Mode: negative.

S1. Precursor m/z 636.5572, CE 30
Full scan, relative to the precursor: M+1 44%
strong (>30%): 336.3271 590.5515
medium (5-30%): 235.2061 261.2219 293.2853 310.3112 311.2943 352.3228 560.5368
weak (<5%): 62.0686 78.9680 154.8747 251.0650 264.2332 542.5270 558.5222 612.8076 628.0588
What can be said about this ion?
Ion formula C39H74NO5-; adduct and structure open. Class: Fatty Acyls. (p = 1.00). Elutes at 20.7 min.
Peaks: 235.2061 C16H27O- | 261.2219 C18H29O- | 293.2853 C20H37O- | 310.3112 C20H40NO- | 336.3271 C22H42NO- | 352.3228 C22H42NO2- | 590.5515 C38H72NO3- loss of CH2O2

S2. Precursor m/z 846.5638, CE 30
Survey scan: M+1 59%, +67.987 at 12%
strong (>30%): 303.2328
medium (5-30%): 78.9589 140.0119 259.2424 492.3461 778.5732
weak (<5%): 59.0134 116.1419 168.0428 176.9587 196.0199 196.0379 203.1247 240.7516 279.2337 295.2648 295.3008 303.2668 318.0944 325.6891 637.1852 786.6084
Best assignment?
Lipid PE O-40:5 (C45H82NO7P, [M-H+HCOONa]-); chains and positions are not fixed. This ion alone may not settle the call. (p = 0.91). Elutes at 20.7 min.
Peaks: 78.9589 O3P- | 259.2424 C19H31- | 303.2328 C20H31O2- | 303.2668 C19H36NaO-

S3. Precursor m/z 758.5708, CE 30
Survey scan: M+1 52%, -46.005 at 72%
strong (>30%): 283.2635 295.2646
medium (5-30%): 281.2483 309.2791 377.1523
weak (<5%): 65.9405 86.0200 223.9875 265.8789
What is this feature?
Ion formula C42H81NO8P-; adduct and structure open. Class: Glycerophospholipids. (p = 1.00). Elutes at 20.6 min.
Peaks: 281.2483 C18H33O2- | 283.2635 C18H35O2- | 295.2646 C19H35O2- | 309.2791 C20H37O2- | 377.1523 C20H26O5P-

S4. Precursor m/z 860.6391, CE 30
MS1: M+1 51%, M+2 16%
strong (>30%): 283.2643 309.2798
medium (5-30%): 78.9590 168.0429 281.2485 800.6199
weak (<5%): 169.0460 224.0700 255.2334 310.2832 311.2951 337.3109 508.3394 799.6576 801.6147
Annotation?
Lipid: PC 18:0_20:1 (C46H90NO8P, [M+HCOO]-). Elutes at 20.7 min.
Peaks: 78.9590 O3P- | 168.0429 C4H11NO4P- | 255.2334 C16H31O2- | 281.2485 C18H33O2- | 283.2643 C18H35O2- | 309.2798 C20H37O2- | 337.3109 C22H41O2-

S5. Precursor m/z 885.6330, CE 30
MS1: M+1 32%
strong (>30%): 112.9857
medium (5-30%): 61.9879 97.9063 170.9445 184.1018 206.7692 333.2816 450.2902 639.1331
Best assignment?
Ion formula C46H91N2NaO10P-; adduct and structure open. This ion alone may not settle the call. (p = 0.96). Elutes at 20.4 min.
Peaks: 112.9857 C2H2NaO4-

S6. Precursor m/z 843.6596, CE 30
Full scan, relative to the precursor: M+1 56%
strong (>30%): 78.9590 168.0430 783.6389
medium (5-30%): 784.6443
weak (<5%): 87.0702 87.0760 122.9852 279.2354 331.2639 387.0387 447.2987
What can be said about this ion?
SM 41:2;O2, C46H91N2O6P, [M+HCOO]-; sphingomyelin by its class-specific fragments. Elutes at 20.5 min.
Peaks: 78.9590 O3P- | 168.0430 C4H11NO4P- | 783.6389 C45H88N2O6P- loss of C2H4O2

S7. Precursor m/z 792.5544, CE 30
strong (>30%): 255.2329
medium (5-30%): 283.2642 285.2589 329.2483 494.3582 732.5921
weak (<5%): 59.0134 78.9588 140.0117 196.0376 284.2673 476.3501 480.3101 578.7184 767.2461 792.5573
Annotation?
Ion C45H79NO8P-, likely [M-H]- of C45H80NO8P; structure open. Class: Glycerophospholipids. (p = 0.99). Elutes at 20.5 min.
Peaks: 255.2329 C16H31O2- | 283.2642 C18H35O2- | 285.2589 C21H33- | 329.2483 C22H33O2- | 792.5573 C45H79NO8P- precursor
Possible structures for C45H80NO8P [M-H]- (probability): PE-NMe2(22:5(4Z,7Z,10Z,13Z,16Z)/16:0), CCCCCC=CCC=CCC=CCC=CCC=CCCC(=O)OCC(COP(=O)(O)OCCN(C)C)OC(=O)CCCCCCCCCCCCCCC: 0.17 | PE-NMe2(16:0/22:5(4Z,7Z,10Z,13Z,16Z)), CCCCCC=CCC=CCC=CCC=CCC=CCCC(=O)OC(COC(=O)CCCCCCCCCCCCCCC)COP(=O)(O)OCCN(C)C: 0.15 | something else: 0.68

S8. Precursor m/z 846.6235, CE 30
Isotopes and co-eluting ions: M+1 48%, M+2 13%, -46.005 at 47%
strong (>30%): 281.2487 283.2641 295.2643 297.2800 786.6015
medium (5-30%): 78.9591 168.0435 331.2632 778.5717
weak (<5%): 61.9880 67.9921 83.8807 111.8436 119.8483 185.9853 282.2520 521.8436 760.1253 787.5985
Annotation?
Fragments are those of a phosphatidylcholine. Mass fits PC 37:1, C45H88NO8P, as [M+HCOO]-. Elutes at 20.3 min.
Peaks: 78.9591 O3P- | 168.0435 C4H11NO4P- | 281.2487 C18H33O2- | 283.2641 C18H35O2- | 295.2643 C19H35O2- | 297.2800 C19H37O2- | 786.6015 C44H85NO8P- loss of C2H4O2

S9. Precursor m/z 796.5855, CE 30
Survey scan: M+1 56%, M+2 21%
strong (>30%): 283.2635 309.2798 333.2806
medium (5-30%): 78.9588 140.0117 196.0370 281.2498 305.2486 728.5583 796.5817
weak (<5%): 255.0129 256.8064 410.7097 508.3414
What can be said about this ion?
Lipid: PE 18:0_22:3 (C45H84NO8P, [M-H]-). Double-bond positions are not determined. Elutes at 20.6 min.
Peaks: 78.9588 O3P- | 140.0117 C2H7NO4P- | 283.2635 C18H35O2- | 305.2486 C20H33O2- | 309.2798 C20H37O2- | 333.2806 C22H37O2- | 508.3414 C25H51NO7P- | 728.5583 C41H79NO7P- loss of C4H4O | 796.5817 C45H83NO8P- precursor

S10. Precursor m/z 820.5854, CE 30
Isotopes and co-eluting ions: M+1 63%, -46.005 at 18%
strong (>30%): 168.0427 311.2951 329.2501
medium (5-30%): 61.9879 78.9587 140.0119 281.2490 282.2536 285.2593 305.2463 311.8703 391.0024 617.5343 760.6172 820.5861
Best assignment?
Head-group and chain ions give phosphatidylethanolamine: PE 20:0_22:5, C47H84NO8P, [M-H]-. Elutes at 20.5 min.
Peaks: 78.9587 O3P- | 140.0119 C2H7NO4P- | 168.0427 C4H11NO4P- | 281.2490 C18H33O2- | 285.2593 C21H33- | 311.2951 C20H39O2- | 820.5861 C47H83NO8P- precursor

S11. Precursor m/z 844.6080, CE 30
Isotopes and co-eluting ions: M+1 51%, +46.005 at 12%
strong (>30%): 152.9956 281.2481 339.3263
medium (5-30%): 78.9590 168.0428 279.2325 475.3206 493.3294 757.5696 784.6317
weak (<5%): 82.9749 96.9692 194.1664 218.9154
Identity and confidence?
Ion C46H87NO10P-, likely [M-H]- of C46H88NO10P; structure open. Class: Glycerophospholipids. (p = 0.97). Elutes at 20.8 min.
Peaks: 78.9590 O3P- | 152.9956 C3H6O5P- | 168.0428 C4H11NO4P- | 279.2325 C18H31O2- | 281.2481 C18H33O2- | 339.3263 C22H43O2- | 475.3206 C25H48O6P- | 493.3294 C25H50O7P-

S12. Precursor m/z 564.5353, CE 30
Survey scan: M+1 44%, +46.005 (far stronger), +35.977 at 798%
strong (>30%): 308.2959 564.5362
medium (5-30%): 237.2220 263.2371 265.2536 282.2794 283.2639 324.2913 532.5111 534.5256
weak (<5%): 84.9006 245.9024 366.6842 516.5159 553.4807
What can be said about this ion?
C36H71NO3, seen as [M-H]-: Cer 36:1;O2. Compound class: ceramide. Elutes at 20.5 min.
Peaks: 237.2220 C16H29O- | 263.2371 C18H31O- | 265.2536 C18H33O- | 282.2794 C18H36NO- | 283.2639 C18H35O2- | 308.2959 C20H38NO- | 324.2913 C20H38NO2- | 532.5111 C35H66NO2- loss of CH4O | 534.5256 C35H68NO2- loss of CH2O | 564.5362 C36H70NO3- precursor

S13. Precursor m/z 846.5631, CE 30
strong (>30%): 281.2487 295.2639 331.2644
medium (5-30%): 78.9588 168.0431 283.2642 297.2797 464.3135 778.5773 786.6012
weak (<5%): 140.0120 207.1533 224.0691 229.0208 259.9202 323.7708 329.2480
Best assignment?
Lipid PE O-40:5 (C45H82NO7P, [M-H+HCOONa]-); chains and positions are not fixed. This ion alone may not settle the call. (p = 0.91). Elutes at 20.4 min.
Peaks: 78.9588 O3P- | 281.2487 C18H33O2- | 283.2642 C18H35O2- | 295.2639 C19H35O2- | 297.2797 C19H37O2- | 331.2644 C22H35O2- | 778.5773 C45H81NO7P- loss of CHNaO2

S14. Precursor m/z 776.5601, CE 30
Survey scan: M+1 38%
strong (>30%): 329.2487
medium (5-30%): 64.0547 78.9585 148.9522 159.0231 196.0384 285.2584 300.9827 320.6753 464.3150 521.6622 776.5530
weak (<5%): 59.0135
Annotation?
Ion C45H79NO7P-, likely [M-H]- of C45H80NO7P; structure open. Class: Glycerophospholipids. (p = 0.97). Elutes at 20.7 min.
Peaks: 59.0135 C2H3O2- | 78.9585 O3P- | 196.0384 C5H11NO5P- | 285.2584 C21H33- | 329.2487 C22H33O2- | 464.3150 C23H47NO6P- | 776.5530 C45H79NO7P- precursor

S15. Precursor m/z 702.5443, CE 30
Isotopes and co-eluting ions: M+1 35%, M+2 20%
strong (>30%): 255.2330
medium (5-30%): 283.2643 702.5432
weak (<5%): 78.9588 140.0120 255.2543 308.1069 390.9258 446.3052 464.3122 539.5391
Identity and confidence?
Ion formula C39H77NO7P-; adduct and structure open. Class: Glycerophospholipids. (p = 0.99). Elutes at 20.8 min.
Peaks: 255.2330 C16H31O2- | 283.2643 C18H35O2- | 702.5432 C39H77NO7P- precursor

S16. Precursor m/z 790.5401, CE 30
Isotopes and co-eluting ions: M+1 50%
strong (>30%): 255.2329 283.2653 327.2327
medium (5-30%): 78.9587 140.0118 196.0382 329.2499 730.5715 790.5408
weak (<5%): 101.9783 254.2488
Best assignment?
Fragments are those of a phosphatidylethanolamine. Mass fits PE 18:0_22:6, C45H78NO8P, as [M-H]-. Elutes at 20.3 min.
Peaks: 78.9587 O3P- | 140.0118 C2H7NO4P- | 196.0382 C5H11NO5P- | 255.2329 C16H31O2- | 327.2327 C22H31O2- | 790.5408 C45H77NO8P- precursor

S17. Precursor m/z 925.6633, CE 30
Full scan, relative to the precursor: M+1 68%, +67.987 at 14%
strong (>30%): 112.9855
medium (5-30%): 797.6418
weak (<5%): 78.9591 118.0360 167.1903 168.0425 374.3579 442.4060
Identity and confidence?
Ion formula C49H95N2NaO10P-; adduct and structure open. This ion alone may not settle the call. (p = 0.96). Elutes at 20.7 min.
Peaks: 112.9855 C2H2NaO4-

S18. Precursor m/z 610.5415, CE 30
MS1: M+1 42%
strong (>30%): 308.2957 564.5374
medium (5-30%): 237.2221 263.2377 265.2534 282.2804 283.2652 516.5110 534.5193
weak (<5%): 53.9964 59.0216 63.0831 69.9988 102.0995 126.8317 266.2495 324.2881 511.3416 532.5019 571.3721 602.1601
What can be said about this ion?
Ion formula C37H72NO5-; adduct and structure open. Class: Sphingolipids. (p = 1.00). Elutes at 20.6 min.
Peaks: 237.2221 C16H29O- | 263.2377 C18H31O- | 265.2534 C18H33O- | 282.2804 C18H36NO- | 283.2652 C18H35O2- | 308.2957 C20H38NO- | 564.5374 C36H70NO3- loss of CH2O2

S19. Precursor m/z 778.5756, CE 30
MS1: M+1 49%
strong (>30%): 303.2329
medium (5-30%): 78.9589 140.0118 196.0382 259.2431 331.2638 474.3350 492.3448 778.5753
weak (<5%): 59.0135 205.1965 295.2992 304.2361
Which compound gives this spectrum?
Ion C45H81NO7P-, likely [M-H]- of C45H82NO7P; structure open. Class: Glycerophospholipids. (p = 0.99). Elutes at 20.7 min.
Peaks: 59.0135 C2H3O2- | 78.9589 O3P- | 140.0118 C2H7NO4P- | 196.0382 C5H11NO5P- | 259.2431 C19H31- | 303.2329 C20H31O2- | 331.2638 C22H35O2- | 474.3350 C25H49NO5P- | 492.3448 C25H51NO6P- | 778.5753 C45H81NO7P- precursor

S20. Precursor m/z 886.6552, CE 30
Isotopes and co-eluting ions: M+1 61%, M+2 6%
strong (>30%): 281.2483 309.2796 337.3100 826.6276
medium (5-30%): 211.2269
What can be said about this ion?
Ion C49H93NO10P-, likely [M+HCOO]- of C48H92NO8P; structure open. Class: Glycerophospholipids. (p = 0.96). Elutes at 20.6 min.
Peaks: 281.2483 C18H33O2- | 309.2796 C20H37O2-

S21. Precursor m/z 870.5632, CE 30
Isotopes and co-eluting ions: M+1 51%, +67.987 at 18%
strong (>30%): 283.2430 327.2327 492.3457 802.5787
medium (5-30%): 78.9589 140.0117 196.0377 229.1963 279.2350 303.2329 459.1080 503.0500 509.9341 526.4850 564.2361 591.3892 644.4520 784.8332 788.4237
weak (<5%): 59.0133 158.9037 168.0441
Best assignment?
Lipid PE O-42:7 (C47H82NO7P, [M-H+HCOONa]-); chains and positions are not fixed. This ion alone may not settle the call. (p = 0.90). Elutes at 20.5 min.
Peaks: 59.0133 C2H3O2- | 78.9589 O3P- | 168.0441 C4H11NO4P- | 229.1963 C17H25- | 283.2430 C21H31- | 303.2329 C20H31O2- | 327.2327 C22H31O2- | 526.4850 C32H64NO4-

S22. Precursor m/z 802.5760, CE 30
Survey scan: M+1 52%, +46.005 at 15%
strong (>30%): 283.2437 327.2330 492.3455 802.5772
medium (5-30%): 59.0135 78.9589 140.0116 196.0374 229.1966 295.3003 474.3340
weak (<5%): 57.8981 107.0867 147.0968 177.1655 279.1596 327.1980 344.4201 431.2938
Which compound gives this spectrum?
Ion C47H81NO7P-, likely [M-H]- of C47H82NO7P; structure open. Class: Glycerophospholipids. (p = 0.99). Elutes at 20.6 min.
Peaks: 59.0135 C2H3O2- | 78.9589 O3P- | 140.0116 C2H7NO4P- | 196.0374 C5H11NO5P- | 229.1966 C17H25- | 283.2437 C21H31- | 295.3003 C20H39O- | 327.2330 C22H31O2- | 474.3340 C25H49NO5P- | 492.3455 C25H51NO6P- | 802.5772 C47H81NO7P- precursor

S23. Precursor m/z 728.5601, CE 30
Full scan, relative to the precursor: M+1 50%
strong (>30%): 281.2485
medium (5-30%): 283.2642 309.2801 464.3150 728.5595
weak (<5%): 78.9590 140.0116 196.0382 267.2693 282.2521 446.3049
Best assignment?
Ion formula C41H79NO7P-; adduct and structure open. Class: Glycerophospholipids. (p = 1.00). Elutes at 20.8 min.
Peaks: 281.2485 C18H33O2- | 283.2642 C18H35O2- | 309.2801 C20H37O2- | 464.3150 C23H47NO6P- | 728.5595 C41H79NO7P- precursor

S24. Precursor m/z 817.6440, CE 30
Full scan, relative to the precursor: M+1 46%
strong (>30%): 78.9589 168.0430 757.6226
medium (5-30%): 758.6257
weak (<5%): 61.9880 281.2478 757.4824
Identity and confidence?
sphingomyelin; SM 39:1;O2; C44H89N2O6P; [M+HCOO]-. Elutes at 20.4 min.
Peaks: 78.9589 O3P- | 168.0430 C4H11NO4P- | 757.6226 C43H86N2O6P- loss of C2H4O2

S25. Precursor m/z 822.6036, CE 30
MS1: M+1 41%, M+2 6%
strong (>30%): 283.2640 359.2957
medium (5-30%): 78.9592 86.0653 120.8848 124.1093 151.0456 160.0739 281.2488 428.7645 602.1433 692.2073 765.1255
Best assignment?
Ion C47H85NO8P-, likely [M-H]- of C47H86NO8P; structure open. Class: Glycerophospholipids. (p = 0.94). Elutes at 20.7 min.
Peaks: 78.9592 O3P- | 281.2488 C18H33O2- | 283.2640 C18H35O2- | 359.2957 C24H39O2-

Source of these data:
Instrument: Thermo Q Exactive Orbitrap
Study design: Heart lipidomics of wild type and CHCHD10 S55L heterozygous knock-in mice fed a control or high fat diet from in utero until 75 days. The study tests how high fat diet alters the heart lipid profile in mutant versus wild type mice.
This injection: run type: pooled QC; method: negative mode; chromatography: Reversed phase; Imtakt Cadenza CD-C18 (150 x 2.1mm, 3um); genotype: WT; material: Heart
Project: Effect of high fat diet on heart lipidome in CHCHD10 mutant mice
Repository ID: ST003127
